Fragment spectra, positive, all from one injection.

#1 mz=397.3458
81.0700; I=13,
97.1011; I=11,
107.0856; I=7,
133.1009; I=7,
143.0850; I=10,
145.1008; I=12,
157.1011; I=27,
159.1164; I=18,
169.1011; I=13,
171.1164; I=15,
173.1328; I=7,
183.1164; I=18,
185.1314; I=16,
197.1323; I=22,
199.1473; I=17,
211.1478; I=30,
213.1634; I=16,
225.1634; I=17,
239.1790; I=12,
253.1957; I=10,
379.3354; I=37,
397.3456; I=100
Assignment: The ion is C28H45O+. Class: Steroids and steroid derivatives. Confidence 1.00. Retention 1099 s.
Peaks: 81.0700 C6H9+; 97.1011 C7H13+; 107.0856 C8H11+; 133.1009 C10H13+; 143.0850 C11H11+; 145.1008 C11H13+; 157.1011 C12H13+; 159.1164 C12H15+; 169.1011 C13H13+; 171.1164 C13H15+; 173.1328 C13H17+; 183.1164 C14H15+; 197.1323 C15H17+; 211.1478 C16H19+; 213.1634 C16H21+; 225.1634 C17H21+; 239.1790 C18H23+; 253.1957 C19H25+; 379.3354 C28H43+ (loss of H2O); 397.3456 C28H45O+ precursor

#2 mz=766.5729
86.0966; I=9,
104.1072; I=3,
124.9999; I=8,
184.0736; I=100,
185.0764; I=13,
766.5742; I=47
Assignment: Level 3: PC O-36:5 | C44H80NO7P | [M+H]+. Retention 1123 s.
Peaks: 86.0966 C5H12N+; 124.9999 C2H6O4P+; 766.5742 C44H81NO7P+ precursor

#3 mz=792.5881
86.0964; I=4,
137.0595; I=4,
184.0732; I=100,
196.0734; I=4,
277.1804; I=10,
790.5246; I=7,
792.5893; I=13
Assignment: Lipid: PC O-38:6 (C46H82NO7P, [M+H]+). Retention 1125 s.
Peaks: 86.0964 C5H12N+; 277.1804 C17H25O3+; 792.5893 C46H83NO7P+ precursor

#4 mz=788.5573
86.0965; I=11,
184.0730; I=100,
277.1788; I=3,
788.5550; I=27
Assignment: The ion is C44H80NNaO7P+. Class: Glycerophospholipids. This ion alone may not settle the call. Confidence 0.97. Retention 1150 s.
Peaks: 86.0965 C5H12N+; 788.5550 C44H80NNaO7P+ precursor

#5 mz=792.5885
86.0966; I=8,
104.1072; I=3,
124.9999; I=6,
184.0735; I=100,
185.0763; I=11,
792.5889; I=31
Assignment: [M+H]+ of PC O-38:6, C46H82NO7P (rule-based lipid annotation). Retention 1178 s.
Peaks: 86.0966 C5H12N+; 124.9999 C2H6O4P+; 792.5889 C46H83NO7P+ precursor

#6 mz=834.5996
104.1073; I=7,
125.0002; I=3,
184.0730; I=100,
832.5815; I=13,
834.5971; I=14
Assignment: Lipid PC 40:6 (C48H84NO8P, [M+H]+); chains and positions are not fixed. Confidence 0.97. Retention 1185 s.
Peaks: 104.1073 C5H14NO+; 834.5971 C48H85NO8P+ precursor

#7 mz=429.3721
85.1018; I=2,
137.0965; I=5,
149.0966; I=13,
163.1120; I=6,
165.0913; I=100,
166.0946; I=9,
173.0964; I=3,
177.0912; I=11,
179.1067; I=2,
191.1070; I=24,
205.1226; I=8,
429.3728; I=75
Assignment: The ion is C29H49O2+. Class: Prenol lipids. Confidence 0.98. Retention 1215 s.
Ranked candidates for C29H48O2 [M+H]+: Cc1c(C)c2c(c(C)c1O)CCC(C)(C=CCC(C)CCCC(C)CCCC(C)C)O2 (0.26); other (0.74)
Peaks: 137.0965 C9H13O+; 149.0966 C10H13O+; 163.1120 C11H15O+; 165.0913 C10H13O2+; 177.0912 C11H13O2+; 191.1070 C12H15O2+; 205.1226 C13H17O2+; 429.3728 C29H49O2+ precursor

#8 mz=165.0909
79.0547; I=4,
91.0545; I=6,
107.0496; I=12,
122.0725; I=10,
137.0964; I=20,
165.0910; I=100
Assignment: The ion is C10H13O2+. Possibly formed in the source. Confidence 1.00. Retention 1215 s.
Peaks: 79.0547 C6H7+ (loss of C4H6O2); 91.0545 C7H7+ (loss of C3H6O2); 107.0496 C7H7O+ (loss of C3H6O); 122.0725 C8H10O+•; 137.0964 C9H13O+ (loss of CO); 165.0910 C10H13O2+ precursor

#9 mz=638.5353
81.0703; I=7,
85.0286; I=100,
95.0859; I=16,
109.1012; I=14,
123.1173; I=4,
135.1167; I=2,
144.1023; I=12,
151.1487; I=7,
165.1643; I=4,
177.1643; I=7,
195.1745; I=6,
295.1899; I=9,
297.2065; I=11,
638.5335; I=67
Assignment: Best ion formula, uncertain: C38H72NO6+. Confidence 0.57. Retention 1254 s.
Peaks: 81.0703 C6H9+; 85.0286 C4H5O2+; 95.0859 C7H11+; 109.1012 C8H13+; 123.1173 C9H15+; 144.1023 C7H14NO2+; 151.1487 C11H19+; 165.1643 C12H21+; 177.1643 C13H21+; 195.1745 C13H23O+; 295.1899 C17H27O4+; 297.2065 C17H29O4+; 638.5335 C38H72NO6+ precursor

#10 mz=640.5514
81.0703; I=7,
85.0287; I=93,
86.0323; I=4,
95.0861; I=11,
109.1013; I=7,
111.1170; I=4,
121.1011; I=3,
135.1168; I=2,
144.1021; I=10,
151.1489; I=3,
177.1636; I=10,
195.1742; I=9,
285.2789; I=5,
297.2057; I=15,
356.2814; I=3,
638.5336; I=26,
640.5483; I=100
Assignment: Not annotated. Retention 1258 s.

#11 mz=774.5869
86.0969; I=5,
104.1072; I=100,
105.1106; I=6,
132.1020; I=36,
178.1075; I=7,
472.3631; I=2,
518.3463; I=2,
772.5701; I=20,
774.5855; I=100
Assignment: Best ion formula, uncertain: C46H80NO8+. Retention 1259 s.
Peaks: 86.0969 C5H12N+; 104.1072 C5H14NO+; 132.1020 C6H14NO2+; 178.1075 C7H16NO4+; 774.5855 C46H80NO8+ precursor

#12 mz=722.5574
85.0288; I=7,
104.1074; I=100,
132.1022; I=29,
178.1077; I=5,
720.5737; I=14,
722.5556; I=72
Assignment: C42H76NO8+; most likely C42H75NO8 as [M+H]+. No structure assigned. Class: Glycerolipids. Confidence 0.98. Retention 1259 s.
Peaks: 85.0288 C4H5O2+; 104.1074 C5H14NO+; 132.1022 C6H14NO2+; 178.1077 C7H16NO4+; 722.5556 C42H76NO8+ precursor

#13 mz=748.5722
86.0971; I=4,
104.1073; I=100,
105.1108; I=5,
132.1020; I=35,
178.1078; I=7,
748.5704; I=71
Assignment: Best ion formula, uncertain: C44H78NO8+. Retention 1267 s.
Peaks: 104.1073 C5H14NO+; 132.1020 C6H14NO2+; 178.1078 C7H16NO4+; 748.5704 C44H78NO8+ precursor

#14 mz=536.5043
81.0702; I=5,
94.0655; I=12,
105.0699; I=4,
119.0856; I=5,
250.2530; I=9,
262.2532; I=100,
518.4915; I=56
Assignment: C34H66NO3+; most likely C34H65NO3 as [M+H]+. No structure assigned. Class: Sphingolipids. Confidence 0.97. Retention 1293 s.
Peaks: 81.0702 C6H9+; 94.0655 C6H8N+; 105.0699 C8H9+; 119.0856 C9H11+; 250.2530 C17H32N+; 262.2532 C18H32N+

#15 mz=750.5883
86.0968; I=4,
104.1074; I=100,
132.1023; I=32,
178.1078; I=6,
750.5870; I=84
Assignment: The ion is C44H80NO8+. Confidence 0.93. Retention 1303 s.
Peaks: 104.1074 C5H14NO+; 132.1023 C6H14NO2+; 178.1078 C7H16NO4+; 750.5870 C44H80NO8+ precursor

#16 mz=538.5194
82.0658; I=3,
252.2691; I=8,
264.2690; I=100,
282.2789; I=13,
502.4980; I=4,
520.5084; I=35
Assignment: Level 3: Cer 18:1;O2/16:0 | C34H67NO3 | [M+H]+. Retention 1336 s.
Peaks: 252.2691 C17H34N+; 264.2690 C18H34N+; 282.2789 C18H36NO+; 520.5084 C34H66NO2+ (loss of H2O)

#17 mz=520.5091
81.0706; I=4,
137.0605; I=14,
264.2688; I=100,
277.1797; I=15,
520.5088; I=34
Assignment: C34H66NO2+; most likely C34H67NO3 as [M+H-H2O]+. No structure assigned. Class: Sphingolipids. Confidence 0.99. Retention 1337 s.
Peaks: 81.0706 C6H9+; 137.0605 C8H9O2+; 264.2688 C18H34N+; 520.5088 C34H66NO2+ precursor

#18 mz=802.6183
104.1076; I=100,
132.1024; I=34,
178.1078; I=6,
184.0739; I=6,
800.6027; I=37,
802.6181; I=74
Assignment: C48H84NO8+; most likely C48H83NO8 as [M+H]+. No structure assigned. Class: Glycerolipids. Confidence 0.96. Retention 1347 s.
Peaks: 104.1076 C5H14NO+; 132.1024 C6H14NO2+; 178.1078 C7H16NO4+; 802.6181 C48H84NO8+ precursor

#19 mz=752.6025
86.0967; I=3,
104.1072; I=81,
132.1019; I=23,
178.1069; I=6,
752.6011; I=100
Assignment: Best ion formula, uncertain: C44H82NO8+. Retention 1380 s.
Peaks: 86.0967 C5H12N+; 104.1072 C5H14NO+; 132.1019 C6H14NO2+; 178.1069 C7H16NO4+; 752.6011 C44H82NO8+ precursor

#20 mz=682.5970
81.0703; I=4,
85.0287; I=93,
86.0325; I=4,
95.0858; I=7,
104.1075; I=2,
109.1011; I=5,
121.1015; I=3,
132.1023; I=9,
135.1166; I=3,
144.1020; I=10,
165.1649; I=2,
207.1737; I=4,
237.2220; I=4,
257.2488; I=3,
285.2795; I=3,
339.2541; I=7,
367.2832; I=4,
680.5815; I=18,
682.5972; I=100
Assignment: The ion is best explained as C41H80NO6+. Retention 1398 s.
Peaks: 81.0703 C6H9+; 85.0287 C4H5O2+; 95.0858 C7H11+; 109.1011 C8H13+; 237.2220 C16H29O+; 339.2541 C20H35O4+; 682.5972 C41H80NO6+ precursor

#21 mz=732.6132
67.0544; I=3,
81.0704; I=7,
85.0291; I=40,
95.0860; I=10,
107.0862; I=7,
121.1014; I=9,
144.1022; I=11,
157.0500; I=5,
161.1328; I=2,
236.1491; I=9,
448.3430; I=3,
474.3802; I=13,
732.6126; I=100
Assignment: Level 4: C45H82NO6+. Retention 1405 s.
Peaks: 67.0544 C5H7+; 81.0704 C6H9+; 85.0291 C4H5O2+; 95.0860 C7H11+; 107.0862 C8H11+; 121.1014 C9H13+; 157.0500 C7H9O4+; 161.1328 C12H17+; 236.1491 C10H22NO5+; 448.3430 C27H46NO4+; 474.3802 C26H52NO6+; 732.6126 C45H82NO6+ precursor

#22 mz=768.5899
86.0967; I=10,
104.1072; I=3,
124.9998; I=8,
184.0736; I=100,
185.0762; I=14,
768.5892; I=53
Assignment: Level 3: PC O-36:4 | C44H82NO7P | [M+H]+. Retention 1426 s.
Peaks: 86.0967 C5H12N+; 124.9998 C2H6O4P+; 768.5892 C44H83NO7P+ precursor

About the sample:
Species: Orbicella faveolata
Instrument: impact II
Preparation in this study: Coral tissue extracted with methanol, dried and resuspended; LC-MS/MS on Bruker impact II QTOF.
Time: Summer
Treatment: amoxicillin
Material: coral tissue extract
Health: healthy (SCTLD absent)
Setting: Looe
Study: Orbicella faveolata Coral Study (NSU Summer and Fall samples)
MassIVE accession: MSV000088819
